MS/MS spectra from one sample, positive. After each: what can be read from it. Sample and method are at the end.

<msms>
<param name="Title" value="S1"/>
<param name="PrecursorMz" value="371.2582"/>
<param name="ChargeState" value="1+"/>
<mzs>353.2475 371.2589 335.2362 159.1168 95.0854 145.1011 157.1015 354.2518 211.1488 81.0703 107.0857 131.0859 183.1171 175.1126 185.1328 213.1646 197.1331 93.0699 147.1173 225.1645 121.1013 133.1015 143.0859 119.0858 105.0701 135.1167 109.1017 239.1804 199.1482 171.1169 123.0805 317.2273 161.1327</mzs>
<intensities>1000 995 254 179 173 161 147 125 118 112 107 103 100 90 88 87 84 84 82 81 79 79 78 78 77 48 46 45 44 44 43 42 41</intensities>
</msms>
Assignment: Ion formula C24H35O3+; adduct and structure open. Class: Steroids and steroid derivatives. (p = 1.00). Elutes at 235 s.
Peaks: 81.0703 = C6H9+; 93.0699 = C7H9+; 95.0854 = C7H11+; 105.0701 = C8H9+; 107.0857 = C8H11+; 109.1017 = C8H13+; 119.0858 = C9H11+; 121.1013 = C9H13+; 123.0805 = C8H11O+; 131.0859 = C10H11+; 133.1015 = C10H13+; 135.1167 = C10H15+; 143.0859 = C11H11+; 145.1011 = C11H13+; 147.1173 = C11H15+; 157.1015 = C12H13+; 159.1168 = C12H15+; 161.1327 = C12H17+; 171.1169 = C13H15+; 175.1126 = C12H15O+; 183.1171 = C14H15+; 185.1328 = C14H17+; 197.1331 = C15H17+; 199.1482 = C15H19+; 211.1488 = C16H19+; 213.1646 = C16H21+; 225.1645 = C17H21+; 317.2273 = C24H29+ loss of 3 H2O; 335.2362 = C24H31O+ loss of 2 H2O; 353.2475 = C24H33O2+ loss of H2O; 371.2589 = precursor

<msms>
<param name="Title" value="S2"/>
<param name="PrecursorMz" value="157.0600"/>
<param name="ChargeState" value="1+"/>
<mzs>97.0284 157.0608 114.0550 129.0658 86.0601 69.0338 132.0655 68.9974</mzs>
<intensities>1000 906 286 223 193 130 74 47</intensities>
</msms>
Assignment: Ion formula C6H9N2O3+; adduct and structure open. Class: Diazines. Possibly formed in the source. (p = 1.00). Elutes at 236 s.
Peaks: 68.9974 = C3HO2+ loss of C3H8N2O; 69.0338 = C4H5O+ loss of C2H4N2O2; 86.0601 = C4H8NO+ loss of C2HNO2; 97.0284 = C5H5O2+ loss of CH4N2O; 114.0550 = C5H8NO2+ loss of HNCO; 129.0658 = C5H9N2O2+ loss of CO; 157.0608 = precursor

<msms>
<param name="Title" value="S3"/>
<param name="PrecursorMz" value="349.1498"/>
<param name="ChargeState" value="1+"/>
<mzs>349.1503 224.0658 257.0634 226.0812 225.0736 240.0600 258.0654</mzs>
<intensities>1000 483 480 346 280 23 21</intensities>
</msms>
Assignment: Unassigned. Elutes at 238 s.

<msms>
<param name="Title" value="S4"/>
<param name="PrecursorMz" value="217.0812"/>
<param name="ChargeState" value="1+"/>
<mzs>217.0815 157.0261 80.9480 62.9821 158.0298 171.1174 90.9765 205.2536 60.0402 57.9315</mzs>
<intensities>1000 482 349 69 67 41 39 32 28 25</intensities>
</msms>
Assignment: No confident match or formula. Elutes at 239 s.

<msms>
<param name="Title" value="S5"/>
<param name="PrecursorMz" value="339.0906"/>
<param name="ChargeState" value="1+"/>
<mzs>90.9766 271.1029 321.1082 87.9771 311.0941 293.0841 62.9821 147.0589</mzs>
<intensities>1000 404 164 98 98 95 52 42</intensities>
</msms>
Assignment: No annotation. Elutes at 239 s.

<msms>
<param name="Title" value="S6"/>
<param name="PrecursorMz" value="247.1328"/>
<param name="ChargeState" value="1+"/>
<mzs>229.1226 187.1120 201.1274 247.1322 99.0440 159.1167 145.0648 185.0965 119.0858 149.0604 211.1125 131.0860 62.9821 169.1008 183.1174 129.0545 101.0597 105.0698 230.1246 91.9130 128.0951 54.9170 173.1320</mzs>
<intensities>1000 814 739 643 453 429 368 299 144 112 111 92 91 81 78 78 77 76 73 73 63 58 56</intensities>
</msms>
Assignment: Ion formula C15H19O3+; adduct and structure open. (p = 1.00). Elutes at 239 s.
Peaks: 99.0440 = C5H7O2+; 101.0597 = C5H9O2+; 105.0698 = C8H9+; 119.0858 = C9H11+; 129.0545 = C6H9O3+; 131.0860 = C10H11+; 145.0648 = C10H9O+; 149.0604 = C9H9O2+ loss of C6H10O; 159.1167 = C12H15+ loss of C3H4O3; 169.1008 = C13H13+ loss of C2H6O3; 173.1320 = C13H17+ loss of C2H2O3; 183.1174 = C14H15+ loss of CH2O2 + H2O; 185.0965 = C13H13O+ loss of C2H6O2; 187.1120 = C13H15O+ loss of C2H4O2; 201.1274 = C14H17O+ loss of CH2O2; 211.1125 = C15H15O+ loss of 2 H2O; 229.1226 = C15H17O2+ loss of H2O; 247.1322 = precursor

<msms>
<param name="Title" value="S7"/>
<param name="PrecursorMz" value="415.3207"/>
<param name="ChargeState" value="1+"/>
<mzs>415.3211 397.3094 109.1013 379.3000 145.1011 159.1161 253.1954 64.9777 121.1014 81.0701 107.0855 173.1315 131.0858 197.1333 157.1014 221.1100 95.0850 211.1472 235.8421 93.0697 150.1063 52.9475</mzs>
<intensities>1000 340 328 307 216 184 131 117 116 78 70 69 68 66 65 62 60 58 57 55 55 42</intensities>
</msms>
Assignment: Ion formula C27H43O3+; adduct and structure open. Class: Steroids and steroid derivatives. (p = 1.00). Elutes at 240 s.
Peaks: 81.0701 = C6H9+; 93.0697 = C7H9+; 95.0850 = C7H11+; 107.0855 = C8H11+; 109.1013 = C8H13+; 121.1014 = C9H13+; 131.0858 = C10H11+; 145.1011 = C11H13+; 157.1014 = C12H13+; 159.1161 = C12H15+; 173.1315 = C13H17+; 197.1333 = C15H17+; 211.1472 = C16H19+; 253.1954 = C19H25+; 379.3000 = C27H39O+ loss of 2 H2O; 397.3094 = C27H41O2+ loss of H2O; 415.3211 = precursor

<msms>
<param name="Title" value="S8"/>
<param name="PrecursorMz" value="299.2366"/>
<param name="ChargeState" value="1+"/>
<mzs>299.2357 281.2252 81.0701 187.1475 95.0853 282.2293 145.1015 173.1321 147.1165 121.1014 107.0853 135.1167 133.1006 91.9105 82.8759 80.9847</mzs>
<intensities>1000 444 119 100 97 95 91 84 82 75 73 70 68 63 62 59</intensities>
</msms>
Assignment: Ion formula C21H31O+; adduct and structure open. Class: Steroids and steroid derivatives. (p = 1.00). Elutes at 242 s.
Peaks: 81.0701 = C6H9+; 95.0853 = C7H11+; 107.0853 = C8H11+; 121.1014 = C9H13+; 133.1006 = C10H13+; 135.1167 = C10H15+; 145.1015 = C11H13+; 147.1165 = C11H15+; 173.1321 = C13H17+; 187.1475 = C14H19+; 281.2252 = C21H29+ loss of H2O; 299.2357 = precursor

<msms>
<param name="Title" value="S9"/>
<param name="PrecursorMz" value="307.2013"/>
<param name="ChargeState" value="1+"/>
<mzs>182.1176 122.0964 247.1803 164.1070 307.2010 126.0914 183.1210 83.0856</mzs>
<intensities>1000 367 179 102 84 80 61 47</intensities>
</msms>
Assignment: Ion formula probably C17H27N2O3+. (p = 0.51). Elutes at 245 s.
Peaks: 83.0856 = C6H11+; 122.0964 = C8H12N+; 126.0914 = C7H12NO+; 164.1070 = C10H14NO+; 182.1176 = C10H16NO2+; 247.1803 = C15H23N2O+ loss of C2H4O2; 307.2010 = precursor

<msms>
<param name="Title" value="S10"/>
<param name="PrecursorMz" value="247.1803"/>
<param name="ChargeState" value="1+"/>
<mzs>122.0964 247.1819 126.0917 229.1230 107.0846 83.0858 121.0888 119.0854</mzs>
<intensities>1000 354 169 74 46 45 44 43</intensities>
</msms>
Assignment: Ion formula C15H23N2O+; adduct and structure open. (p = 0.98). Elutes at 246 s.
Peaks: 83.0858 = C6H11+; 107.0846 = C8H11+; 119.0854 = C9H11+; 122.0964 = C8H12N+; 126.0917 = C7H12NO+; 247.1819 = precursor

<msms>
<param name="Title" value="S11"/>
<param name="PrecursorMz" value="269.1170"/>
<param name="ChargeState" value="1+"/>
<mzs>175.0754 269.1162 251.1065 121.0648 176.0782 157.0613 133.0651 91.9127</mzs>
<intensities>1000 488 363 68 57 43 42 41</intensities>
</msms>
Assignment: Ion formula C17H17O3+; adduct and structure open. (p = 1.00). Elutes at 247 s.
Peaks: 121.0648 = C8H9O+; 133.0651 = C9H9O+; 175.0754 = C11H11O2+ loss of C6H6O; 251.1065 = C17H15O2+ loss of H2O; 269.1162 = precursor

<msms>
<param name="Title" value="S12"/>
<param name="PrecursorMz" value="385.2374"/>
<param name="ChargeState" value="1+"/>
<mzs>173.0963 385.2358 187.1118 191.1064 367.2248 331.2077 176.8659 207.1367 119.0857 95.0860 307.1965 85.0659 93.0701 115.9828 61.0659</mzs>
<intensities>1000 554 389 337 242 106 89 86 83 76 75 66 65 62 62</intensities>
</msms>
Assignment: Ion formula C24H33O4+; adduct and structure open. Class: Steroids and steroid derivatives. (p = 0.94). Elutes at 249 s.
Peaks: 93.0701 = C7H9+; 95.0860 = C7H11+; 119.0857 = C9H11+; 173.0963 = C12H13O+; 187.1118 = C13H15O+; 191.1064 = C12H15O2+; 385.2358 = precursor

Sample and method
Species: Rattus norvegicus
Instrument: Q Exactive
Material: cecum
Extract: 50% MeOH
Setting: site NY
Method: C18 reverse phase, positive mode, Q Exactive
Study: CMI - SEED - Cecum Metabolomics
Keywords: rat, cecum, SEED, CMI
